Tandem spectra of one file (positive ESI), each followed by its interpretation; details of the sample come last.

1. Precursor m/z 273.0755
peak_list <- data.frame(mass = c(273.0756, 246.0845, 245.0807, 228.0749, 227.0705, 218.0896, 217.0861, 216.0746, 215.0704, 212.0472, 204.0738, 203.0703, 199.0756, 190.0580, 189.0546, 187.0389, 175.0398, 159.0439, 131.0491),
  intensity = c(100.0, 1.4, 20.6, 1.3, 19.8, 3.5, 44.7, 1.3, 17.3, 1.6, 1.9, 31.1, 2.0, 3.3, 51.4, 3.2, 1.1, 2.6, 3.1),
  label = c("C15H13O5+ (precursor)", NA, "C14H13O4+ (CO lost)", NA, "C14H11O3+ (CH2O2 lost)", NA, "C13H13O3+ (C2O2 lost)", NA, "C13H11O3+ (C2H2O2 lost)", NA, NA, "C12H11O3+ (C3H2O2 lost)", "C13H11O2+ (C2H2O3 lost)", NA, "C11H9O3+ (C4H4O2 lost)", "C11H7O3+ (C4H6O2 lost)", "C10H7O3+ (piece *c1c(OC)ccc2ccc(=O)oc12)", "C10H7O2+", "C9H7O+"))
Interpretation: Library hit: 7-methoxy-8-(3-methyl-5-oxo-2H-furan-4-yl)chromen-2-one; C15H12O5; [M+H]+; O(C)c1ccc2ccc(=O)oc2c1C1=C(C)COC1=O. Belongs to Phenylpropanoids and polyketides > Coumarins and derivatives. Retention time: 3.6 min.

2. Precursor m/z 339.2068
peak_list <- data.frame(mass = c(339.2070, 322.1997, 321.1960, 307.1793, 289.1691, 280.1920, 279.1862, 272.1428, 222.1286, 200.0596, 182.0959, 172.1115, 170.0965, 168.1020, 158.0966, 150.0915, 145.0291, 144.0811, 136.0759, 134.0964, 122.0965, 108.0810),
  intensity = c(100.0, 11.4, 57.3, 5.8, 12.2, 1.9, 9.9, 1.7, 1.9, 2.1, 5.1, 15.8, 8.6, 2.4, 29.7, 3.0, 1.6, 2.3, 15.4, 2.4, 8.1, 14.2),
  label = c("C21H27N2O2+ (precursor)", NA, "C21H25N2O+ (H2O lost)", "C20H23N2O+ (CH4O lost)", "C20H21N2+ (CH6O2 lost)", NA, "C19H23N2+ (C2H4O2 lost)", NA, NA, NA, "C13H12N+", "C12H14N+", "C12H12N+", "C9H14NO2+", "C11H12N+", "C9H12NO+", NA, NA, "C8H10NO+", "C9H12N+", "C8H12N+", "C7H10N+"))
Interpretation: C21H27N2O2+; most likely C21H26N2O2 as [M+H]+. No structure assigned. Retention time: 3.6 min.
Ranked candidates for C21H26N2O2 [M+H]+: CC=C1CN2C3CC1C(C(O)OC)C2Cc1c3n(C)c2ccccc12 (in silico), p=0.08; Cn1c2c(c3ccccc31)CCC1C(CO)C3CC2N1CC3=CCO, p=0.04; none of these, p=0.88

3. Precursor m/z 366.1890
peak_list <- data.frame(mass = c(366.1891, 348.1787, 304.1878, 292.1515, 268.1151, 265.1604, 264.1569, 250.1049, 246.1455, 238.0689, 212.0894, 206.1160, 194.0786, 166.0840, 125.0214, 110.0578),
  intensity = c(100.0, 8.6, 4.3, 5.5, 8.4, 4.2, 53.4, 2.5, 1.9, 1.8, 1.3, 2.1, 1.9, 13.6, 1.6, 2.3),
  label = c("C17H29NNaO6+ (precursor)", "C17H27NNaO5+ (H2O lost)", NA, "C14H23NNaO4+ (C3H6O2 lost)", "C11H19NNaO5+ (C6H10O lost)", NA, "C13H23NNaO3+", "C11H17NNaO4+", "C13H21NNaO2+", "C9H13NNaO5+", "C8H15NNaO4+", "C10H17NNaO2+", "C8H13NNaO3+", "C7H13NNaO2+", "C4H6NaO3+", "C4H9NNaO+"))
Interpretation: [M+Na]+, C17H29NO6, CCC=C(C)C(O)C(C)C(=O)NCC(=O)C(C)C(O)C(C)C(=O)O, 3-hydroxy-6-[[(E)-3-hydroxy-2,4-dimethylhept-4-enoyl]amino]-2,4-dimethyl-5-oxohexanoic acid [level 2]. Retention time: 3.7 min.

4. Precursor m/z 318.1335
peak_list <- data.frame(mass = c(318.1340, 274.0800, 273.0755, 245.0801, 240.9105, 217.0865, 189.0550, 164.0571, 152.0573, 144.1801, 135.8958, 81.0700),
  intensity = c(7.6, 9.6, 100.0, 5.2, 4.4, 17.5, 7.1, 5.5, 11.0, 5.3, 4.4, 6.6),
  label = c("C17H20NO5+ (precursor)", NA, "C15H13O5+ (C2H7N lost)", "C14H13O4+ (C3H7NO lost)", NA, "C13H13O3+", "C11H9O3+", NA, NA, NA, NA, "C6H9+"))
Interpretation: Composition C17H20NO5+; not identified further. Retention time: 3.7 min.

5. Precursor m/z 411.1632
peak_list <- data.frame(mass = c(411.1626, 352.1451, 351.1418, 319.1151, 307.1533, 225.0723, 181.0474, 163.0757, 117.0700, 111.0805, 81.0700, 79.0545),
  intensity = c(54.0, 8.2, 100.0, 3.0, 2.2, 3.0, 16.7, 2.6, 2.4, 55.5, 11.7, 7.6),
  label = c("C18H28NaO9+ (precursor)", NA, "C16H24NaO7+ (C2H4O2 lost)", NA, NA, NA, "C7H10NaO4+", NA, NA, "C7H11O+", "C6H9+", "C6H7+"))
Interpretation: C18H28NaO9+; most likely C18H28O9 as [M+Na]+. No structure assigned. Retention time: 3.7 min.

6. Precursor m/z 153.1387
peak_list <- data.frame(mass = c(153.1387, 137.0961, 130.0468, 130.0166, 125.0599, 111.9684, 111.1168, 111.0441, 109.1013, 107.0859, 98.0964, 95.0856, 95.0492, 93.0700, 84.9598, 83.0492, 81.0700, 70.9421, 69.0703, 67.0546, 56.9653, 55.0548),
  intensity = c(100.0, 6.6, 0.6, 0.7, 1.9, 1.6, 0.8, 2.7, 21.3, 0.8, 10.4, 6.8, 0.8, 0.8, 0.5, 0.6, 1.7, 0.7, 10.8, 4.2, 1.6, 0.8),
  label = c("C9H17N2+ (precursor)", NA, NA, NA, NA, NA, NA, NA, "C8H13+ (CH4N2 lost)", NA, "C6H12N+ (C3H5N lost)", "C7H11+ (C2H6N2 lost)", NA, NA, NA, NA, "C6H9+ (C3H8N2 lost)", NA, "C5H9+ (C4H8N2 lost)", "C5H7+ (C4H10N2 lost)", NA, NA))
Interpretation: Composition C9H17N2+; not identified further. Retention time: 3.7 min.

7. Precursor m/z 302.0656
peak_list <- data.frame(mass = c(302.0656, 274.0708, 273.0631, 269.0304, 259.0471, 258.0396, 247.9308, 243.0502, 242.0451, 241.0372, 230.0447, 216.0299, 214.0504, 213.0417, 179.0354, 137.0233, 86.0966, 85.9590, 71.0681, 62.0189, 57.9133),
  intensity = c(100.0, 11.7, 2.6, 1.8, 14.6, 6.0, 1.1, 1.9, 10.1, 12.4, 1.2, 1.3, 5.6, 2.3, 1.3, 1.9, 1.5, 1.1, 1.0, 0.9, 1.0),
  label = c("C15H12NO6+ (precursor)", "C14H12NO5+ (CO lost)", "C14H11NO5+•", NA, "C13H9NO5+•", "C13H8NO5+ (C2H4O lost)", NA, NA, "C13H8NO4+ (C2H4O2 lost)", "C13H7NO4+•", "C12H8NO4+ (C3H4O2 lost)", "C11H6NO4+ (C4H6O2 lost)", "C12H8NO3+ (C3H4O3 lost)", "C12H7NO3+•", NA, "C7H5O3+", NA, NA, NA, NA, NA))
Interpretation: Ion C15H12NO6+; neutral C15H11NO6, RDBE 11; structure open. Retention time: 3.7 min.

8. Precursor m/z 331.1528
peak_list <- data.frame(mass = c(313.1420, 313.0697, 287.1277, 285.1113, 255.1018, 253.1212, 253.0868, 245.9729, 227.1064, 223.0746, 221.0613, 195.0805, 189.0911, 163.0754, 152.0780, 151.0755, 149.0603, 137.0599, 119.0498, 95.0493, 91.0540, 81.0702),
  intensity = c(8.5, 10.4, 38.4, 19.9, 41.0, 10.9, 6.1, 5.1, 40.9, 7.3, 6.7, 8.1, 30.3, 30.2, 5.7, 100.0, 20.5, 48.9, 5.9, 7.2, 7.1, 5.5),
  label = c(NA, NA, "C17H19O4+ (C2H4O lost)", "C17H17O4+ (C2H6O lost)", "C16H15O3+ (C3H8O2 lost)", "C17H17O2+ (C2H6O3 lost)", "C16H13O3+ (C3H10O2 lost)", NA, "C15H15O2+", NA, NA, "C14H11O+", "C12H13O2+", "C10H11O2+", NA, "C9H11O2+", "C9H9O2+", "C8H9O2+", "C8H7O+", "C6H7O+", "C7H7+", "C6H9+"))
Interpretation: C19H23O5+; most likely C19H22O5 as [M+H]+. No structure assigned. Retention time: 3.7 min.

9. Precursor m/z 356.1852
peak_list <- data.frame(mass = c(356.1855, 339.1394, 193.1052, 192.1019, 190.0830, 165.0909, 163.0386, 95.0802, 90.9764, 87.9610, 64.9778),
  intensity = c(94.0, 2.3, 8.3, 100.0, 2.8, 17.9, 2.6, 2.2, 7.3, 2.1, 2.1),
  label = c("C21H26NO4+ (precursor)", NA, NA, "C11H14NO2+", NA, "C10H13O2+", NA, NA, NA, NA, NA))
Interpretation: Composition C21H26NO4+; not identified further. Retention time: 3.7 min.

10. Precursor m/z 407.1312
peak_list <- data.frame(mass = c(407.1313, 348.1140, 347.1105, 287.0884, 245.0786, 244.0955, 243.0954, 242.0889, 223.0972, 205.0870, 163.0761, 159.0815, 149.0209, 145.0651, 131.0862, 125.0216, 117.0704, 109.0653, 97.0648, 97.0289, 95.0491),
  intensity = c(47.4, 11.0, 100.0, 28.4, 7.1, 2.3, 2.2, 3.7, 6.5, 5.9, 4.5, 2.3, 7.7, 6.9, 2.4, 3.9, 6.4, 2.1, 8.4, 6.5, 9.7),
  label = c("C18H24NaO9+ (precursor)", NA, "C16H20NaO7+ (C2H4O2 lost)", "C14H16NaO5+", "C12H14NaO4+", NA, NA, NA, "C12H15O4+", NA, "C10H11O2+", "C11H11O+", "C6H6NaO3+", "C10H9O+", "C10H11+", NA, "C9H9+", "C7H9O+", "C6H9O+", "C5H5O2+", "C6H7O+"))
Interpretation: Level 3: related to the [M+Na]+ ion of [(E)-3-acetyloxy-6,7-dihydroxy-7-(6-oxo-2,3-dihydropyran-2-yl)hept-4-en-2-yl] acetate, CC(=O)OC(C)C(C=CC(O)C(O)C1CC=CC(=O)O1)OC(C)=O, with +C2H2O (+42.0106 Da). That gives C18H24O9 ([M+Na]+). Most simply an acetyl group added, position undetermined. Treat the relationship as a lead only. Retention time: 3.7 min.

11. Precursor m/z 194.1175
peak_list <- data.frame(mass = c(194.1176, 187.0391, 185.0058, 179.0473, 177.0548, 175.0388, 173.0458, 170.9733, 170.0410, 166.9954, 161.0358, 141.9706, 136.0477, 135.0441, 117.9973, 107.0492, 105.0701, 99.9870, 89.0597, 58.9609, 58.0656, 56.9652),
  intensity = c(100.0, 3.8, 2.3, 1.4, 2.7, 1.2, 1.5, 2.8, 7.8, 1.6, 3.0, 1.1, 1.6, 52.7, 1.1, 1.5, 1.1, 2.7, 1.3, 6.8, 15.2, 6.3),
  label = c("C11H16NO2+ (precursor)", NA, NA, NA, NA, NA, NA, NA, NA, NA, NA, NA, NA, "C8H7O2+ (C3H9N lost)", NA, NA, NA, NA, NA, NA, "C3H8N+", NA))
Interpretation: C11H16NO2+; most likely C11H15NO2 as [M+H]+. No structure assigned. Retention time: 3.8 min.

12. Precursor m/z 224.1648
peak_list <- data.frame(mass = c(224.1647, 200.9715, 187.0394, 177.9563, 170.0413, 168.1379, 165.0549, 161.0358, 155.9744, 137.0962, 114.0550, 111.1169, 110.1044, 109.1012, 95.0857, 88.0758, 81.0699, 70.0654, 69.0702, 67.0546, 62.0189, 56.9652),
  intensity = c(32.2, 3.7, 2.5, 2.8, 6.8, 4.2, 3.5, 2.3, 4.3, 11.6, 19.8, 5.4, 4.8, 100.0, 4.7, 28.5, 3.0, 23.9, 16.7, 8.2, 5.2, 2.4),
  label = c("C13H22NO2+ (precursor)", NA, NA, NA, NA, "C10H18NO+ (C3H4O lost)", NA, NA, NA, "C9H13O+ (C4H9NO lost)", "C5H8NO2+", "C8H15+", NA, "C8H13+", "C7H11+", "C4H10NO+", NA, "C4H8N+", "C5H9+", "C5H7+", NA, NA))
Interpretation: Composition C13H22NO2+; not identified further. Retention time: 3.9 min.

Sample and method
Acquired on: Q-Exactive plus
This injection: run type: standard; dose: concentration level 1; method: MS1 resolution 17K, TOP8; material: NIH standard mixture
Study: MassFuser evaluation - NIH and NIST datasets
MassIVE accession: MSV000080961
